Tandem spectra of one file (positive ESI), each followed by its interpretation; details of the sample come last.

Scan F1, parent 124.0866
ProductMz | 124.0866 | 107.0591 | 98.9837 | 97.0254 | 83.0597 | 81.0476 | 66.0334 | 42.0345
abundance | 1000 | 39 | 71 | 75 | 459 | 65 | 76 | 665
assignment | C6H10N3+ (precursor) | C6H7N2+ (NH3 lost) | - | - | C4H7N2+ (C2H3N lost) | - | C4H4N+ (C2H6N2 lost) | C2H4N+ (C4H6N2 lost)
The ion is C6H10N3+. Confidence 0.98.

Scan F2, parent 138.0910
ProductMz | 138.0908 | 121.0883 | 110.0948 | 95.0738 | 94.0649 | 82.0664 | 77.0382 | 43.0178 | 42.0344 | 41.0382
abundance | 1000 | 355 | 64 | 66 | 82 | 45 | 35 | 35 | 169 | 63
assignment | C8H12NO+ (precursor) | C8H11N+• | - | - | C6H8N+ (C2H4O lost) | - | C6H5+ (C2H7NO lost) | C2H3O+ (C6H9N lost) | C2H4N+ (C6H8O lost) | C3H5+ (C5H7NO lost)
The ion is C8H12NO+. Confidence 1.00.
Candidates, with the chance of each: 2,4,6-Trimethylpyridine 1-oxide, Cc1cc(C)[n+]([O-])c(C)c1 as [M+H]+: 0.24; 1-hydroxy-2,4,5-trimethylpyridin-1-ium, Cc1cc(C)[n+](O)cc1C as [M]+: 0.13; 1-hydroxy-2,3,6-trimethylpyridin-1-ium, Cc1ccc(C)[n+](O)c1C as [M]+: 0.09; 1-hydroxy-2,3,4-trimethylpyridin-1-ium, Cc1cc[n+](O)c(C)c1C as [M]+: 0.07; 2,3,5-trimethyl-1-oxidopyridin-1-ium, Cc1cc(C)c(C)[n+]([O-])c1 as [M+H]+: 0.04; other: 0.43

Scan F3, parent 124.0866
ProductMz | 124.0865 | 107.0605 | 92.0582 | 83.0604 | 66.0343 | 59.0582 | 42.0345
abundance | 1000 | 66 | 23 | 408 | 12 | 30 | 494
assignment | C6H10N3+ (precursor) | C6H7N2+ (NH3 lost) | - | C4H7N2+ (C2H3N lost) | - | - | C2H4N+ (C4H6N2 lost)
The ion is C6H10N3+. Possibly formed in the source. Confidence 1.00.

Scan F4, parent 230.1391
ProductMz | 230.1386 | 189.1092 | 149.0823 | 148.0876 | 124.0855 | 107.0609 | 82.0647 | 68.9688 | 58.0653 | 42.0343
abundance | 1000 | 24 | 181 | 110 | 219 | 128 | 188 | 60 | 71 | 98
assignment | C12H16N5+ (precursor) | - | C7H9N4+ (C5H7N lost) | C8H10N3+ (C4H6N2 lost) | C6H10N3+ | C6H7N2+ | C5H8N+ | - | C3H8N+ | C2H4N+
The ion is C12H16N5+. Confidence 0.94.

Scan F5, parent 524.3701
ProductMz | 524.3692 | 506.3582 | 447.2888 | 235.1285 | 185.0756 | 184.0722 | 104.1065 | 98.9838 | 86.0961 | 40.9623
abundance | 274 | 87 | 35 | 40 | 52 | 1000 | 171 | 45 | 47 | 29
assignment | C26H55NO7P+ (precursor) | C26H53NO6P+ (H2O lost) | - | - | - | C5H15NO4P+ | C5H14NO+ | H4O4P+ | C5H12N+ | -
[M+H]+ of LPC 18:0, C26H54NO7P (rule-based lipid annotation).

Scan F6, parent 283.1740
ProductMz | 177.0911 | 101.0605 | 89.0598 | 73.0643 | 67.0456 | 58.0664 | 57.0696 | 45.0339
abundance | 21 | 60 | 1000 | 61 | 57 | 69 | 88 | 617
assignment | - | C5H9O2+ | C4H9O2+ (piece *CCOCCO) | C4H9O+ | - | - | C4H9+ | C2H5O+
[M+H]+ of C12H26O7: Hexaethylene glycol, OCCOCCOCCOCCOCCOCCO. Class: Organooxygen compounds. Confidence 0.93.
Candidates for C12H26O7 [M+H]+, with the chance of each: Hexaethylene glycol, OCCOCCOCCOCCOCCOCCO: 0.93; other: 0.07

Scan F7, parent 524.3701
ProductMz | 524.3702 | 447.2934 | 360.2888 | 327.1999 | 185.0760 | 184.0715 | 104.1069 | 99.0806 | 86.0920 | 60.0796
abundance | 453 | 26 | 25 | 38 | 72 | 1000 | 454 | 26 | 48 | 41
assignment | C26H55NO7P+ (precursor) | - | - | - | - | C9H12O4+• | C5H14NO+ | - | - | C3H10N+
Fragments are those of a lysophosphatidylcholine. Mass fits LPC 18:0, C26H54NO7P, as [M+H]+.

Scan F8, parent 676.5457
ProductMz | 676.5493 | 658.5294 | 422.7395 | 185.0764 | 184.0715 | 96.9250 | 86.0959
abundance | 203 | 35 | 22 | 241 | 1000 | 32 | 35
No annotation.

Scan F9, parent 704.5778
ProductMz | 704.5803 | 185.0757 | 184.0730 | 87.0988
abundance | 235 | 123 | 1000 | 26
No annotation.

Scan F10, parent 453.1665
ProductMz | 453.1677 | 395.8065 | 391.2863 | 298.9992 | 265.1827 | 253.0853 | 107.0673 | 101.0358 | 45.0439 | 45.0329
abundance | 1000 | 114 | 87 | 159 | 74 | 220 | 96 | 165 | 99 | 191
Unassigned.

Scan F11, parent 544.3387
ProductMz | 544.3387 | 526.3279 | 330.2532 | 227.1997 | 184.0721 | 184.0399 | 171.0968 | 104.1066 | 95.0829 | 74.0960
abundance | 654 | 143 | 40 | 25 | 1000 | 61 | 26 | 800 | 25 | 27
assignment | C28H51NO7P+ (precursor) | C28H49NO6P+ (H2O lost) | - | - | C5H15NO4P+ | C11H6NO2+ | - | C5H14NO+ | - | -
lysophosphatidylcholine; LPC 20:4; C28H50NO7P; [M+H]+.

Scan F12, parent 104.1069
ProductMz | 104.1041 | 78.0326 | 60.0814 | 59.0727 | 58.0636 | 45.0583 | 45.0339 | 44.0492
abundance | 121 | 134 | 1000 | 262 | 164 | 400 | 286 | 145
assignment | - | - | C3H10N+ protonated trimethylamine | - | - | - | C2H5O+ (C3H9N lost) | C2H6N+ (C3H8O lost)
Level 2: Choline | C5H14NO | [M]+ | C[N+](C)(C)CCO May be an in-source fragment of F11.

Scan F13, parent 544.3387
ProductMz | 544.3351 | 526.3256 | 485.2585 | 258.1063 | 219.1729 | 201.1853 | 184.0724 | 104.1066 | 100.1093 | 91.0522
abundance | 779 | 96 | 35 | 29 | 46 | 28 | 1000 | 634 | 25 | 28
assignment | C28H51NO7P+ (precursor) | C28H49NO6P+ (H2O lost) | - | - | C15H23O+ | - | C5H15NO4P+ | C5H14NO+ | - | -
Level 3: LPC 20:4 | C28H50NO7P | [M+H]+.

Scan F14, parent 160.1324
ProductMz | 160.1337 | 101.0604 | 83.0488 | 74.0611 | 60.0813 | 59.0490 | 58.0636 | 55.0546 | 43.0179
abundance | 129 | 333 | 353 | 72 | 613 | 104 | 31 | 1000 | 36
assignment | C8H18NO2+ (precursor) | C5H9O2+ (C3H9N lost) | C5H7O+ (C3H11NO lost) | - | C3H10N+ | C3H7O+ | - | C4H7+ | -
The ion is C8H18NO2+. Confidence 1.00.

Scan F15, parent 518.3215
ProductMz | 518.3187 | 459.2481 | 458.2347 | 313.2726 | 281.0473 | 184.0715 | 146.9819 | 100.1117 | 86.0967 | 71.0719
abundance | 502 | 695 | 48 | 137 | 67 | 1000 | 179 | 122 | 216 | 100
assignment | C24H50NNaO7P+ (precursor) | C21H41NaO7P+ (C3H9N lost) | - | C19H37O3+ | - | - | C2H5NaO4P+ | C6H14N+ | C5H12N+ | -
The ion is C24H50NNaO7P+. Confidence 1.00.

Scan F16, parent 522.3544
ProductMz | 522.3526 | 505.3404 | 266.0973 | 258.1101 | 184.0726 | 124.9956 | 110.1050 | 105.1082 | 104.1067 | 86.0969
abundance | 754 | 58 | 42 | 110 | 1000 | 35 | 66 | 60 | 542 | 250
assignment | C26H53NO7P+ (precursor) | - | - | - | C5H15NO4P+ | - | - | - | C5H14NO+ | C5H12N+
Fragments are those of a lysophosphatidylcholine. Mass fits LPC 18:1, C26H52NO7P, as [M+H]+.

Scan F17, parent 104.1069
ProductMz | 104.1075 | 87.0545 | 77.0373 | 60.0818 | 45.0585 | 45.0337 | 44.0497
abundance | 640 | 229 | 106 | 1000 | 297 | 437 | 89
assignment | C5H14NO+ (precursor) | - | - | C3H10N+ (C2H4O lost) | - | C2H5O+ (C3H9N lost) | C2H6N+ (C3H8O lost)
The ion is C5H14NO+. Class: Organonitrogen compounds. Confidence 1.00.

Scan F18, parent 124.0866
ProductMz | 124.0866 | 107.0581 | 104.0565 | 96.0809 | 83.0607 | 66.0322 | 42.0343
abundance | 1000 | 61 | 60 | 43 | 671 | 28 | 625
assignment | C6H10N3+ (precursor) | - | - | - | C4H7N2+ (C2H3N lost) | - | C2H4N+ (C4H6N2 lost)
The ion is C6H10N3+. Confidence 1.00.

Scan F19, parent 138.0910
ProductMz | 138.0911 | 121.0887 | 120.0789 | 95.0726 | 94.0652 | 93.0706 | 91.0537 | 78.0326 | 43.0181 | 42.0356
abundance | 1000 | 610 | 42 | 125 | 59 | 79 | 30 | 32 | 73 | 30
assignment | C8H12NO+ (precursor) | C8H11N+• | - | - | C6H8N+ (C2H4O lost) | C7H9+ (CH3NO lost) | C7H7+ (CH5NO lost) | C5H4N+ (C3H8O lost) | C2H3O+ (C6H9N lost) | -
Ion C8H12NO+, likely [M+H]+ of C8H11NO; structure open. Confidence 0.73.
Candidates, with the chance of each: 2,4,6-Trimethylpyridine 1-oxide, Cc1cc(C)[n+]([O-])c(C)c1 as [M+H]+: 0.25; 1-hydroxy-2,4,5-trimethylpyridin-1-ium, Cc1cc(C)[n+](O)cc1C as [M]+: 0.13; 1-hydroxy-2,3,6-trimethylpyridin-1-ium, Cc1ccc(C)[n+](O)c1C as [M]+: 0.09; 1-hydroxy-2,3,4-trimethylpyridin-1-ium, Cc1cc[n+](O)c(C)c1C as [M]+: 0.07; 2,3,5-trimethyl-1-oxidopyridin-1-ium, Cc1cc(C)c(C)[n+]([O-])c1 as [M+H]+: 0.04; other: 0.42

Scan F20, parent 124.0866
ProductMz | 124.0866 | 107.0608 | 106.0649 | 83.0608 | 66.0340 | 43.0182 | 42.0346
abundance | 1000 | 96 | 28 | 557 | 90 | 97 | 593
assignment | C6H10N3+ (precursor) | C6H7N2+ (NH3 lost) | - | C4H7N2+ (C2H3N lost) | C4H4N+ (C2H6N2 lost) | - | C2H4N+ (C4H6N2 lost)
The ion is C6H10N3+. Confidence 1.00.

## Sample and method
Sample origin: Homo sapiens
Mass spectrometer: 6545 Q-TOF LC/MS
Study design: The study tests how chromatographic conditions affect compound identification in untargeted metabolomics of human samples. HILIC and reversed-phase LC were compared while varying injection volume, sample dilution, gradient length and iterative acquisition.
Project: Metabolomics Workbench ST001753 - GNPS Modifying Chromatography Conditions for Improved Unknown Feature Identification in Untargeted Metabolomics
Keywords: GNPS
